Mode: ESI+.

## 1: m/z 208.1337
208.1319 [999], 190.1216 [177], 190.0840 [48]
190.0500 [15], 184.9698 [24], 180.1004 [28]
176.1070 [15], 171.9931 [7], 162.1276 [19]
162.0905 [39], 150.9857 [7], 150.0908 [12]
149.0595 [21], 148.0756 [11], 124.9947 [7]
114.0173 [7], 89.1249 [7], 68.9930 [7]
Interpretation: Ion formula C12H18NO2+; adduct and structure open. Confidence 1.00. Retention time: 0.6 min.
Peak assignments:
- m/z 148.0756 C9H10NO+ (loss of C3H8O)
- m/z 149.0595 C9H9O2+ (loss of C3H9N)
- m/z 150.0908 C9H12NO+ (loss of C3H6O)
- m/z 162.0905 C10H12NO+ (loss of C2H6O)
- m/z 162.1276 C11H16N+ (loss of CH2O2)
- m/z 176.1070 C11H14NO+ (loss of CH4O)
- m/z 180.1004 C10H14NO2+ (loss of C2H4)
- m/z 190.1216 C12H16NO+ (loss of H2O)
- m/z 208.1319 C12H18NO2+ precursor

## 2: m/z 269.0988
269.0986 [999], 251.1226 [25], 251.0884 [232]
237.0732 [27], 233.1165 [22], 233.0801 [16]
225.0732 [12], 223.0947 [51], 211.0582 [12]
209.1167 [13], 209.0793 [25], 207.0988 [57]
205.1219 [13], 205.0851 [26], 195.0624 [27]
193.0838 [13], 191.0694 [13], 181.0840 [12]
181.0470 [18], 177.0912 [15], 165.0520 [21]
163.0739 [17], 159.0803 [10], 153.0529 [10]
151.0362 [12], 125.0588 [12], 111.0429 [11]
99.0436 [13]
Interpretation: Likely formula C11H18O6 ([M+Na]+, ion C11H18NaO6+). Confidence 0.96. Retention time: 3.1 min.
Peak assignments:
- m/z 99.0436 C5H7O2+
- m/z 111.0429 C6H7O2+
- m/z 125.0588 C7H9O2+
- m/z 151.0362 C6H8NaO3+
- m/z 163.0739 C10H11O2+
- m/z 165.0520 C7H10NaO3+
- m/z 177.0912 C11H13O2+ (loss of H5NaO4)
- m/z 181.0470 C7H10NaO4+ (loss of C4H8O2)
- m/z 191.0694 C11H11O3+ (loss of H7NaO3)
- m/z 195.0624 C8H12NaO4+ (loss of C3H6O2)
- m/z 207.0988 C10H16NaO3+ (loss of CH2O3)
- m/z 209.0793 C11H13O4+ (loss of H5NaO2)
- m/z 225.0732 C9H14NaO5+ (loss of C2H4O)
- m/z 237.0732 C10H14NaO5+ (loss of CH4O)
- m/z 251.0884 C11H16NaO5+ (loss of H2O)
- m/z 269.0986 C11H18NaO6+ precursor

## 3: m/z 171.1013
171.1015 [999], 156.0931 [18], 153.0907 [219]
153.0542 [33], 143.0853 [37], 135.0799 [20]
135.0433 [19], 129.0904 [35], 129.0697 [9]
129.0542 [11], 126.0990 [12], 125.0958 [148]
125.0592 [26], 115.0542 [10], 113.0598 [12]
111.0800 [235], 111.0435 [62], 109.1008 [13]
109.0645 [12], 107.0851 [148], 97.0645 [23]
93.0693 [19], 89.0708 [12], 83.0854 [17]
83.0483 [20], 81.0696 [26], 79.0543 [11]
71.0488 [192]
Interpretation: Likely formula C9H14O3 ([M+H]+, ion C9H15O3+). Confidence 0.86. Retention time: 3.5 min.
Peak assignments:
- m/z 71.0488 C4H7O+
- m/z 79.0543 C6H7+ (loss of C3H8O3)
- m/z 81.0696 C6H9+ (loss of C3H6O3)
- m/z 83.0483 C5H7O+ (loss of C4H8O2)
- m/z 83.0854 C6H11+ (loss of C3H4O3)
- m/z 93.0693 C7H9+ (loss of C2H6O3)
- m/z 97.0645 C6H9O+ (loss of C3H6O2)
- m/z 107.0851 C8H11+ (loss of CH2O2 + H2O)
- m/z 109.0645 C7H9O+ (loss of C2H6O2)
- m/z 109.1008 C8H13+ (loss of CH2O3)
- m/z 111.0435 C6H7O2+ (loss of C3H8O)
- m/z 111.0800 C7H11O+ (loss of C2H4O2)
- m/z 113.0598 C6H9O2+ (loss of C3H6O)
- m/z 125.0592 C7H9O2+ (loss of C2H6O)
- m/z 125.0958 C8H13O+ (loss of CH2O2)
- m/z 129.0542 C6H9O3+ (loss of C3H6)
- m/z 129.0904 C7H13O2+ (loss of C2H2O)
- m/z 135.0799 C9H11O+ (loss of 2 H2O)
- m/z 153.0907 C9H13O2+ (loss of H2O)
- m/z 171.1015 C9H15O3+ precursor

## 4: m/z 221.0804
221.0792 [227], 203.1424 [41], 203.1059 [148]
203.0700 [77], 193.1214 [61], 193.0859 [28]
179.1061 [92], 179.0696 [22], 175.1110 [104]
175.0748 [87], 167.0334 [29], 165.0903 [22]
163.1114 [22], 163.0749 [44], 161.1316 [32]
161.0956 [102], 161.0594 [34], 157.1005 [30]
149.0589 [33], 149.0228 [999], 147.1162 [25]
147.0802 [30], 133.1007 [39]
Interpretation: Ion formula C12H13O4+; adduct and structure open. Confidence 1.00. Retention time: 4.4 min.
Peak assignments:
- m/z 149.0228 C8H5O3+ (loss of C4H8O)
- m/z 163.0749 C10H11O2+ (loss of C2H2O2)
- m/z 175.0748 C11H11O2+ (loss of CH2O2)
- m/z 203.0700 C12H11O3+ (loss of H2O)
- m/z 221.0792 C12H13O4+ precursor

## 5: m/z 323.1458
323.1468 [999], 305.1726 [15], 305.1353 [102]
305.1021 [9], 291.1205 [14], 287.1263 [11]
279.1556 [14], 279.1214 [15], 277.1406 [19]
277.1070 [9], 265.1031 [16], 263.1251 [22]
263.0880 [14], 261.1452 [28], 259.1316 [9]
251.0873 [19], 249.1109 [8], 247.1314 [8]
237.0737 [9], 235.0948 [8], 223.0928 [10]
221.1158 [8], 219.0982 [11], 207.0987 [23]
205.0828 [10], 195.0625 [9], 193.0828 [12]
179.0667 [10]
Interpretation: Likely formula C15H24O6 ([M+Na]+, ion C15H24NaO6+). Confidence 0.95. Retention time: 4.5 min.
Peak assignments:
- m/z 179.0667 C8H12NaO3+
- m/z 193.0828 C9H14NaO3+
- m/z 195.0625 C8H12NaO4+
- m/z 205.0828 C10H14NaO3+
- m/z 207.0987 C10H16NaO3+
- m/z 219.0982 C11H16NaO3+
- m/z 221.1158 C13H17O3+
- m/z 223.0928 C10H16NaO4+
- m/z 235.0948 C13H15O4+ (loss of C2H9NaO2)
- m/z 247.1314 C15H19O3+ (loss of H5NaO3)
- m/z 249.1109 C14H17O4+ (loss of CH7NaO2)
- m/z 251.0873 C11H16NaO5+ (loss of C4H8O)
- m/z 261.1452 C14H22NaO3+ (loss of CH2O3)
- m/z 263.0880 C12H16NaO5+ (loss of C3H8O)
- m/z 263.1251 C13H20NaO4+ (loss of C2H4O2)
- m/z 265.1031 C12H18NaO5+ (loss of C3H6O)
- m/z 277.1406 C14H22NaO4+ (loss of CH2O2)
- m/z 279.1556 C14H24NaO4+ (loss of CO2)
- m/z 305.1353 C15H22NaO5+ (loss of H2O)
- m/z 323.1468 C15H24NaO6+ precursor

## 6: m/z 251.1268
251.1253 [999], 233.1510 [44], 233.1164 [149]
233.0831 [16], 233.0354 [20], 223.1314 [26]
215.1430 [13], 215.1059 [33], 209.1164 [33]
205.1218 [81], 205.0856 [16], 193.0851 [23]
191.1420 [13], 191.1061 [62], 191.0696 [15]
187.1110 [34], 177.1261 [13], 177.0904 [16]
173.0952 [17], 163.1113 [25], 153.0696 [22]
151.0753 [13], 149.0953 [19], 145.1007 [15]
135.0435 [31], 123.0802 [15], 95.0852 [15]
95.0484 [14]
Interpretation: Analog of Terrecyclic Acid (C=C1C(=O)CC2C3CCC(C(=O)O)C12CC3(C)C); mass difference +1.9793, +O -CH2. So [M+H]+ of C14H18O4. The link is tentative. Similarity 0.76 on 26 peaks. Retention time: 4.7 min.
Peak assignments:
- m/z 95.0484 C6H7O+
- m/z 95.0852 C7H11+
- m/z 123.0802 C8H11O+
- m/z 135.0435 C8H7O2+
- m/z 145.1007 C11H13+
- m/z 149.0953 C10H13O+
- m/z 151.0753 C9H11O2+
- m/z 163.1113 C11H15O+ (loss of C3H4O3)
- m/z 173.0952 C12H13O+ (loss of C2H6O3)
- m/z 177.0904 C11H13O2+ (loss of C3H6O2)
- m/z 177.1261 C12H17O+ (loss of C2H2O3)
- m/z 187.1110 C13H15O+ (loss of CH2O2 + H2O)
- m/z 191.1061 C12H15O2+ (loss of C2H4O2)
- m/z 193.0851 C11H13O3+ (loss of C3H6O)
- m/z 205.1218 C13H17O2+ (loss of CH2O2)
- m/z 209.1164 C12H17O3+ (loss of C2H2O)
- m/z 215.1059 C14H15O2+ (loss of 2 H2O)
- m/z 223.1314 C13H19O3+ (loss of CO)
- m/z 233.1164 C14H17O3+ (loss of H2O)
- m/z 251.1253 C14H19O4+ precursor

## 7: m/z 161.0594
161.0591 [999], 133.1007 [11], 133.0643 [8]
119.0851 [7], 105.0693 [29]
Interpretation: Ion formula C10H9O2+; adduct and structure open. Confidence 1.00. Retention time: 4.8 min.
Peak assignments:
- m/z 105.0693 C8H9+ (loss of C2O2)
- m/z 133.0643 C9H9O+ (loss of CO)
- m/z 161.0591 C10H9O2+ precursor

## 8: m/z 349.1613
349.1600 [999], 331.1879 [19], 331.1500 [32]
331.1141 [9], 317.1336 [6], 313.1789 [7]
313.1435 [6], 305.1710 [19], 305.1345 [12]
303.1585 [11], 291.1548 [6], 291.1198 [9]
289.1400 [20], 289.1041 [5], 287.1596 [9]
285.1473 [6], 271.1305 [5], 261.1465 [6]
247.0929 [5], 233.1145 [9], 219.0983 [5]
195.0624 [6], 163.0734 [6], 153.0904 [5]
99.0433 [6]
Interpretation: Likely formula C17H26O6 ([M+Na]+, ion C17H26NaO6+). Confidence 0.93. Retention time: 5.3 min.
Peak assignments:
- m/z 99.0433 C5H7O2+
- m/z 153.0904 C9H13O2+
- m/z 195.0624 C8H12NaO4+
- m/z 219.0983 C11H16NaO3+
- m/z 233.1145 C12H18NaO3+
- m/z 247.0929 C12H16NaO4+
- m/z 261.1465 C16H21O3+ (loss of CH5NaO3)
- m/z 287.1596 C16H24NaO3+ (loss of CH2O3)
- m/z 289.1041 C14H18NaO5+ (loss of C3H8O)
- m/z 289.1400 C15H22NaO4+ (loss of C2H4O2)
- m/z 291.1198 C14H20NaO5+ (loss of C3H6O)
- m/z 291.1548 C15H24NaO4+ (loss of C2H2O2)
- m/z 305.1345 C15H22NaO5+ (loss of C2H4O)
- m/z 305.1710 C16H26NaO4+ (loss of CO2)
- m/z 317.1336 C16H22NaO5+ (loss of CH4O)
- m/z 331.1500 C17H24NaO5+ (loss of H2O)
- m/z 349.1600 C17H26NaO6+ precursor

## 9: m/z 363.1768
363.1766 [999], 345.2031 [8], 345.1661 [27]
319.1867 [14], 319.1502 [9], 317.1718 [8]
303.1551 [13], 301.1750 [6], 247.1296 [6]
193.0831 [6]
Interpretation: Likely formula C18H28O6 ([M+Na]+, ion C18H28NaO6+). Confidence 0.94. Retention time: 6.0 min.
Peak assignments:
- m/z 193.0831 C9H14NaO3+
- m/z 247.1296 C13H20NaO3+
- m/z 303.1551 C16H24NaO4+ (loss of C2H4O2)
- m/z 317.1718 C17H26NaO4+ (loss of CH2O2)
- m/z 319.1502 C16H24NaO5+ (loss of C2H4O)
- m/z 319.1867 C17H28NaO4+ (loss of CO2)
- m/z 345.1661 C18H26NaO5+ (loss of H2O)
- m/z 363.1766 C18H28NaO6+ precursor

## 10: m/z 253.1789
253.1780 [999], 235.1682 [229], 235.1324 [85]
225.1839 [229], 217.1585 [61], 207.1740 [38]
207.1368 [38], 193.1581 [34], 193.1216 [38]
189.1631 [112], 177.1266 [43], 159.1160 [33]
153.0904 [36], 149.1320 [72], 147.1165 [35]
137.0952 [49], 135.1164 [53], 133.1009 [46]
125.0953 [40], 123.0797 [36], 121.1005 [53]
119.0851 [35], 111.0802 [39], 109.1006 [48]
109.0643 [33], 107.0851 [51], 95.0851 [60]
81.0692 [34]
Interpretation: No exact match. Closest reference: parthenolide, C=C1C(=O)OC2C1CCC(C)=CCCC1(C)OC21 ([M+H]+ 249.1485), shifted by +4.0313 (+H4). So [M+H]+ of C15H24O3. The link is tentative. Retention time: 7.4 min.
Peak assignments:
- m/z 81.0692 C6H9+
- m/z 95.0851 C7H11+
- m/z 107.0851 C8H11+
- m/z 109.0643 C7H9O+
- m/z 109.1006 C8H13+
- m/z 119.0851 C9H11+
- m/z 121.1005 C9H13+
- m/z 123.0797 C8H11O+
- m/z 125.0953 C8H13O+
- m/z 133.1009 C10H13+
- m/z 135.1164 C10H15+
- m/z 137.0952 C9H13O+
- m/z 147.1165 C11H15+
- m/z 149.1320 C11H17+
- m/z 159.1160 C12H15+ (loss of C3H10O3)
- m/z 177.1266 C12H17O+ (loss of C3H8O2)
- m/z 189.1631 C14H21+ (loss of CH2O2 + H2O)
- m/z 193.1216 C12H17O2+ (loss of C3H8O)
- m/z 193.1581 C13H21O+ (loss of C2H4O2)
- m/z 207.1368 C13H19O2+ (loss of C2H6O)
- m/z 207.1740 C14H23O+ (loss of CH2O2)
- m/z 217.1585 C15H21O+ (loss of 2 H2O)
- m/z 235.1682 C15H23O2+ (loss of H2O)
- m/z 253.1780 C15H25O3+ precursor

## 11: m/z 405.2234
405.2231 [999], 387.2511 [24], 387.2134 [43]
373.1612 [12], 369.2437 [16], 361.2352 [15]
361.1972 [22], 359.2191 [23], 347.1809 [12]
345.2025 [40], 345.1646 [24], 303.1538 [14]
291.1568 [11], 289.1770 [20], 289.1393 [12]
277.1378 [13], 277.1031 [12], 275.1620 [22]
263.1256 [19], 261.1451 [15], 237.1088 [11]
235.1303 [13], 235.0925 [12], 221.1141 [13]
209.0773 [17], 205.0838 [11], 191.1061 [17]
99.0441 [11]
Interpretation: Likely formula C21H34O6 ([M+Na]+, ion C21H34NaO6+). Confidence 0.93. Retention time: 7.8 min.
Peak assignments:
- m/z 99.0441 C5H7O2+
- m/z 191.1061 C12H15O2+
- m/z 209.0773 C9H14NaO4+
- m/z 221.1141 C11H18NaO3+
- m/z 235.0925 C11H16NaO4+
- m/z 235.1303 C12H20NaO3+
- m/z 237.1088 C11H18NaO4+
- m/z 261.1451 C14H22NaO3+
- m/z 277.1031 C13H18NaO5+
- m/z 289.1393 C15H22NaO4+
- m/z 289.1770 C16H26NaO3+
- m/z 345.1646 C18H26NaO5+ (loss of C3H8O)
- m/z 345.2025 C19H30NaO4+ (loss of C2H4O2)
- m/z 347.1809 C18H28NaO5+ (loss of C3H6O)
- m/z 359.2191 C20H32NaO4+ (loss of CH2O2)
- m/z 361.1972 C19H30NaO5+ (loss of C2H4O)
- m/z 387.2134 C21H32NaO5+ (loss of H2O)
- m/z 405.2231 C21H34NaO6+ precursor

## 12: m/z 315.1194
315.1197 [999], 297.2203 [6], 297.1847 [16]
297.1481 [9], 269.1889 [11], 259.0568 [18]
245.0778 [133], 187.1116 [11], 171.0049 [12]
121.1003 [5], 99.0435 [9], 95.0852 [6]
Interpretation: Likely formula C16H20O5 ([M+Na]+, ion C16H20NaO5+). Likely class: Benzene and substituted derivatives. Confidence 0.92. Retention time: 8.4 min.
Candidates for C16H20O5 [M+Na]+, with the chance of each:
- 0.08 CCCCOC(=O)c1ccccc1C(=O)OCC1(C)CO1 (in silico)
- 0.07 2-O-butanoyl 1-O-butyl benzene-1,2-dicarboxylate, CCCCOC(=O)c1ccccc1C(=O)OC(=O)CCC
- 0.85 other
Peak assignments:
- m/z 95.0852 C7H11+
- m/z 99.0435 C5H7O2+
- m/z 187.1116 C13H15O+
- m/z 245.0778 C12H14NaO4+ (loss of C4H6O)
- m/z 259.0568 C12H12NaO5+ (loss of C4H8)
- m/z 315.1197 C16H20NaO5+ precursor

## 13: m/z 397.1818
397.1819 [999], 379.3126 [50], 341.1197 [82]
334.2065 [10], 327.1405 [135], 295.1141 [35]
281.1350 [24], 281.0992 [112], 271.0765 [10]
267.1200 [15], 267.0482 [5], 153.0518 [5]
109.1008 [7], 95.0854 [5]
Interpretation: Likely formula C18H30O8 ([M+Na]+, ion C18H30NaO8+). Likely class: Carboxylic acids and derivatives. Confidence 0.99. Retention time: 8.6 min.
Peak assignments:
- m/z 109.1008 C8H13+
- m/z 153.0518 C6H10NaO3+
- m/z 267.1200 C12H20NaO5+
- m/z 281.0992 C12H18NaO6+
- m/z 281.1350 C13H22NaO5+
- m/z 295.1141 C13H20NaO6+
- m/z 327.1405 C14H24NaO7+ (loss of C4H6O)
- m/z 341.1197 C14H22NaO8+ (loss of C4H8)
- m/z 397.1819 C18H30NaO8+ precursor

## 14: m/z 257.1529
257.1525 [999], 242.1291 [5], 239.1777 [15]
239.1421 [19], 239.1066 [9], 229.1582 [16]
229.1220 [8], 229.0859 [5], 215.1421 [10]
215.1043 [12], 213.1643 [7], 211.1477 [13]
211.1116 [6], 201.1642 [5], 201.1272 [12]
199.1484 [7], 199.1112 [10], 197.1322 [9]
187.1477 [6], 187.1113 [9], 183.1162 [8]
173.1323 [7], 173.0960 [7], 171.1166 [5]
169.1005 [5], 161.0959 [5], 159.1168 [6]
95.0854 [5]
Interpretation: Ion formula C17H21O2+; adduct and structure open. Confidence 0.99. Retention time: 8.9 min.
Peak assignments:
- m/z 95.0854 C7H11+
- m/z 159.1168 C12H15+ (loss of C5H6O2)
- m/z 161.0959 C11H13O+ (loss of C6H8O)
- m/z 169.1005 C13H13+ (loss of C4H8O2)
- m/z 171.1166 C13H15+ (loss of C4H6O2)
- m/z 173.0960 C12H13O+ (loss of C5H8O)
- m/z 173.1323 C13H17+ (loss of C4H4O2)
- m/z 183.1162 C14H15+ (loss of C3H6O2)
- m/z 187.1113 C13H15O+ (loss of C4H6O)
- m/z 187.1477 C14H19+ (loss of C3H2O2)
- m/z 197.1322 C15H17+ (loss of C2H4O2)
- m/z 199.1112 C14H15O+ (loss of C3H6O)
- m/z 201.1272 C14H17O+ (loss of C3H4O)
- m/z 211.1116 C15H15O+ (loss of C2H6O)
- m/z 211.1477 C16H19+ (loss of CH2O2)
- m/z 215.1421 C15H19O+ (loss of C2H2O)
- m/z 229.1220 C15H17O2+ (loss of C2H4)
- m/z 229.1582 C16H21O+ (loss of CO)
- m/z 239.1421 C17H19O+ (loss of H2O)
- m/z 242.1291 C16H18O2+•
- m/z 257.1525 C17H21O2+ precursor

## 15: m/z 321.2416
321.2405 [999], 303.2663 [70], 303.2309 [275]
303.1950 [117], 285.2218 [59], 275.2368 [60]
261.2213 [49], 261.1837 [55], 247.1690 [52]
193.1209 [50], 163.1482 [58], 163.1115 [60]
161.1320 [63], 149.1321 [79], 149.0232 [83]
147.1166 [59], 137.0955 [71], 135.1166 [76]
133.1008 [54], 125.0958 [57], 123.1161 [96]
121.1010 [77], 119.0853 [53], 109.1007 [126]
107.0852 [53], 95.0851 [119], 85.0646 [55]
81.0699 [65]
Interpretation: Ion formula C20H33O3+; adduct and structure open. Confidence 1.00. Retention time: 9.7 min.
Peak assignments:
- m/z 81.0699 C6H9+
- m/z 85.0646 C5H9O+
- m/z 95.0851 C7H11+
- m/z 107.0852 C8H11+
- m/z 109.1007 C8H13+
- m/z 119.0853 C9H11+
- m/z 121.1010 C9H13+
- m/z 123.1161 C9H15+
- m/z 125.0958 C8H13O+
- m/z 133.1008 C10H13+
- m/z 135.1166 C10H15+
- m/z 137.0955 C9H13O+
- m/z 147.1166 C11H15+
- m/z 149.1321 C11H17+
- m/z 161.1320 C12H17+
- m/z 163.1115 C11H15O+
- m/z 163.1482 C12H19+
- m/z 193.1209 C12H17O2+
- m/z 247.1690 C16H23O2+ (loss of C4H10O)
- m/z 261.1837 C17H25O2+ (loss of C3H8O)
- m/z 275.2368 C19H31O+ (loss of CH2O2)
- m/z 303.2309 C20H31O2+ (loss of H2O)
- m/z 321.2405 C20H33O3+ precursor

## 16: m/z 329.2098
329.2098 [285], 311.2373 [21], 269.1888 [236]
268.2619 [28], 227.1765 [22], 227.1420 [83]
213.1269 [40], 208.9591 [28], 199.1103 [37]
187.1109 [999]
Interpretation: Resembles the [M+H]+ spectrum of 1,4a-dimethyl-9-oxo-7-propan-2-yl-3,4,10,10a-tetrahydro-2H-phenanthrene-1-carboxylic acid (CC(C)c1ccc2c(c1)C(=O)CC1C(C)(C(=O)O)CCCC21C, m/z 315.1955); the precursor differs by +CH2. Formula C21H28O3, [M+H]+. The scaffold is a hypothesis. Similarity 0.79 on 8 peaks. Retention time: 10.0 min.
Peak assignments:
- m/z 187.1109 C13H15O+
- m/z 199.1103 C14H15O+
- m/z 213.1269 C15H17O+
- m/z 227.1420 C16H19O+
- m/z 269.1888 C19H25O+ (loss of C2H4O2)
- m/z 329.2098 C21H29O3+ precursor

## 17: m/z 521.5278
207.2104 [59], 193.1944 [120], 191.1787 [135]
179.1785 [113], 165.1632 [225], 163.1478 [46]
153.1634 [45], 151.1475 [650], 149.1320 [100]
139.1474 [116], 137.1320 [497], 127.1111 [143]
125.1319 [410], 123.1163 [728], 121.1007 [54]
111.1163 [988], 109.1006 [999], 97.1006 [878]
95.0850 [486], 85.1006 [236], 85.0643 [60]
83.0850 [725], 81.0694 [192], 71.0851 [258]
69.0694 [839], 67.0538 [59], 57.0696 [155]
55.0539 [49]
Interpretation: Ion formula probably C35H69O2+. Confidence 0.56. Retention time: 10.7 min.
Peak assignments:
- m/z 55.0539 C4H7+
- m/z 57.0696 C4H9+
- m/z 67.0538 C5H7+
- m/z 69.0694 C5H9+
- m/z 71.0851 C5H11+
- m/z 81.0694 C6H9+
- m/z 83.0850 C6H11+
- m/z 85.0643 C5H9O+
- m/z 85.1006 C6H13+
- m/z 95.0850 C7H11+
- m/z 97.1006 C7H13+
- m/z 109.1006 C8H13+
- m/z 111.1163 C8H15+
- m/z 121.1007 C9H13+
- m/z 123.1163 C9H15+
- m/z 125.1319 C9H17+
- m/z 127.1111 C8H15O+
- m/z 137.1320 C10H17+
- m/z 139.1474 C10H19+
- m/z 149.1320 C11H17+
- m/z 151.1475 C11H19+
- m/z 153.1634 C11H21+
- m/z 163.1478 C12H19+
- m/z 165.1632 C12H21+
- m/z 179.1785 C13H23+
- m/z 191.1787 C14H23+
- m/z 193.1944 C14H25+
- m/z 207.2104 C15H27+

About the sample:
Source given for the study: environmental samples
MS platform: LTQ Orbitrap Elite
Material: sea spray aerosol on filter
Study: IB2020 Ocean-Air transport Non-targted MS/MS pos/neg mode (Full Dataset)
